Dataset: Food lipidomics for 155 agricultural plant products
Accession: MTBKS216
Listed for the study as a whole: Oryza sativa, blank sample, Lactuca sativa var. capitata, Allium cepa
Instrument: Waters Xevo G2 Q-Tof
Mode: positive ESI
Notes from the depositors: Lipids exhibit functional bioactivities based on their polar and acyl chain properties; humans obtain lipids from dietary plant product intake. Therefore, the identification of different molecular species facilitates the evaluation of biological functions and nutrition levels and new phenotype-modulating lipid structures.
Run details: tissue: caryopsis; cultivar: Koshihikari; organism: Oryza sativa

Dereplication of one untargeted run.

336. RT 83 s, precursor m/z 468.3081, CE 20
468.3026 : 10 | 451.2880 : 5 | 450.3086 : 6 | 286.2341 : 2 | 285.2417 : 2 | 186.0814 : 3 | 185.0764 : 8 | 184.0723 : 100 [C9H12O4+•] | 125.0089 : 3 | 125.0028 : 10 | 124.9958 : 3 | 105.1128 : 5 | 104.1134 : 20 | 104.1067 : 65 [C5H14NO+]
Annotation?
[M+H]+ of LPC 14:0, C22H46NO7P (rule-based lipid annotation). Branching and the place of the chain on the backbone are not determined.

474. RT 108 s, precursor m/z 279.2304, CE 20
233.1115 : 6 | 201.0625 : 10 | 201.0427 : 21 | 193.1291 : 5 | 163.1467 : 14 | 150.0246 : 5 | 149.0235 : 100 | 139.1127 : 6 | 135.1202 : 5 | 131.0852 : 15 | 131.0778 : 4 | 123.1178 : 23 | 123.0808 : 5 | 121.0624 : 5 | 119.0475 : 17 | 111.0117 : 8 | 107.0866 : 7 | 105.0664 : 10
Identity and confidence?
Unknown.

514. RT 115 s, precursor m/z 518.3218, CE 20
461.2468 : 4 | 460.2456 : 7 [C20H40NNaO7P+] | 459.2617 : 11 | 459.2464 : 26 [C21H41NaO7P+] | 335.2590 : 4 | 316.0925 : 2 | 313.2890 : 7 [C23H37+] | 313.2704 : 9 | 261.0897 : 3 | 184.0829 : 25 | 184.0722 : 100 [C9H12O4+•] | 146.9840 : 7 [C4H4O4P+] | 125.0007 : 3 | 109.0981 : 5 | 104.1149 : 9 | 104.1068 : 39 [C5H14NO+]
What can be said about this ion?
The ion is C24H50NNaO7P+.

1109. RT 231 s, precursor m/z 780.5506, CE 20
780.5490 : 20 [C44H79NO8P+ precursor] | 185.0769 : 3 | 184.0739 : 100 [C5H15NO4P+]
Which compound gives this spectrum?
Likely formula C44H78NO8P ([M+H]+, ion C44H79NO8P+).

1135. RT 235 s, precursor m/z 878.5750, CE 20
603.5333 : 3 | 603.5078 : 3 | 603.3950 : 4 | 602.5224 : 64 | 601.5425 : 35 | 601.5158 : 100 [C39H69O4+] | 265.2604 : 2 | 121.1004 : 2 | 119.0864 : 4
Annotation?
The ion is C45H85NO13P+. Likely class: Glycerophospholipids.

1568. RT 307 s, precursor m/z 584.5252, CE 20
557.3287 : 26 | 551.5272 : 4 | 550.4825 : 34 [C34H64NO4+] | 549.4877 : 100 [C35H65O4+] | 402.1622 : 4 | 340.3812 : 3 | 340.2993 : 14 | 340.2711 : 5 | 339.2878 : 96 [C21H39O3+] | 313.2806 : 7 | 313.2670 : 8 | 312.2682 : 8 | 311.2639 : 16 | 311.2414 : 6 | 286.2448 : 13 | 285.2492 : 32 | 285.2355 : 46 | 240.2386 : 4 | 229.2209 : 5 | 220.2120 : 4 | 211.2210 : 6 | 211.2021 : 14 | 149.1296 : 3 | 145.1306 : 5 | 141.1650 : 3 | 137.1425 : 5 | 111.1168 : 4 [C8H15+] | 109.1072 : 5
What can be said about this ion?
The ion is C35H70NO5+.

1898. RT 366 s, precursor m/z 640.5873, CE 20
611.4316 : 4 | 607.5515 : 4 | 606.5544 : 27 | 605.5513 : 63 [C39H73O4+] | 342.3151 : 22 [C24H40N+] | 342.2779 : 3 | 341.3081 : 100 [C24H39N+•] | 340.2973 : 13 | 340.2617 : 3 | 339.2849 : 96 | 339.2543 : 3 | 285.2838 : 2 | 265.2447 : 3 | 247.2403 : 3 | 135.1188 : 11 | 123.1183 : 2 | 111.1181 : 4 | 109.1087 : 5 | 109.1011 : 3
What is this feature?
The ion is C39H78NO5+. Likely class: Glycerolipids.

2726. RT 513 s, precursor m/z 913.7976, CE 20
912.0280 : 20 | 839.7125 : 100 [C54H95O6+] | 658.6429 : 14 [C48H82+•] | 603.4995 : 10 [C38H67O5+] | 175.1380 : 16 | 155.1441 : 29 | 112.1399 : 41
Which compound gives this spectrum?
The ion is C57H105N2O6+. Another ion of the same compound would help confirm this.

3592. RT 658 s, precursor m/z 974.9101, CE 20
974.9029 : 42 [C62H120NO6+ precursor] | 939.8823 : 2 | 717.6262 : 6 | 689.6482 : 3 | 678.6375 : 2 | 677.6361 : 15 | 676.6343 : 59 | 676.6111 : 19 | 675.8544 : 4 | 675.6293 : 100 [C44H83O4+] | 662.8639 : 3 | 606.2899 : 13 | 605.5505 : 3 | 604.5403 : 29 [C39H72O4+•] | 604.4895 : 3 | 603.5618 : 10 | 603.5278 : 43 | 603.4854 : 2 | 411.3706 : 2 | 265.2502 : 5
Annotation?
Likely formula C62H116O6 ([M+NH4]+, ion C62H120NO6+).

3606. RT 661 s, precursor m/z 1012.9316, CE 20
1012.9407 : 39 | 997.9219 : 4 | 996.9099 : 14 [C65H120O6+•] | 995.9478 : 11 | 995.9109 : 11 | 995.8637 : 6 | 743.6708 : 3 | 717.7020 : 5 | 717.6609 : 15 [C46H87NO4+•] | 716.6851 : 31 | 716.6531 : 31 [C46H86NO4+] | 715.6624 : 100 [C47H87O4+] | 715.6353 : 33 | 715.4434 : 8 | 713.6362 : 7 | 614.4532 : 3 | 601.5073 : 11 | 600.5344 : 10 [C39H70NO3+] | 600.5078 : 29 | 599.5038 : 96 [C39H67O4+] | 525.4855 : 3 | 453.4395 : 5 | 302.2904 : 3 | 264.2391 : 3 | 245.2365 : 6 | 175.1453 : 3 | 137.1357 : 2 | 107.0854 : 2
Which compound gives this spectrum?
The ion is C65H122NO6+.

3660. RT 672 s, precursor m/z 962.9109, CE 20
962.9001 : 47 [C61H120NO6+ precursor] | 691.6572 : 5 [C45H87O4+] | 690.6434 : 40 [C44H84NO4+] | 689.6442 : 80 [C45H85O4+] | 665.6371 : 5 | 664.6487 : 13 | 664.6266 : 27 [C42H82NO4+] | 663.6281 : 55 [C43H83O4+] | 662.6041 : 2 | 661.6212 : 7 | 606.5515 : 2 | 605.5513 : 4 | 579.5272 : 4 | 578.5228 : 33 | 577.5203 : 100 [C37H69O4+] | 265.2631 : 2 | 265.2484 : 4 | 247.2458 : 2 | 123.1211 : 4 | 111.1145 : 2
Best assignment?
The ion is C61H120NO6+.

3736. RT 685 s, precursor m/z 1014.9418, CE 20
1014.9338 : 42 [C65H124NO6+ precursor] | 997.9015 : 4 | 719.6756 : 10 | 718.7295 : 3 | 718.6727 : 39 [C46H88NO4+] | 717.6724 : 100 [C47H89O4+] | 716.6649 : 31 [C47H88O4+•] | 715.6559 : 92 | 603.5330 : 13 [C39H71O4+] | 603.4807 : 3 | 602.5167 : 39 [C38H68NO4+] | 602.4512 : 2 | 601.5205 : 99 [C39H69O4+] | 601.4465 : 5 | 453.4264 : 5 | 339.2913 : 3 | 265.2576 : 5 | 263.2343 : 13
Best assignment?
The ion is C65H124NO6+.
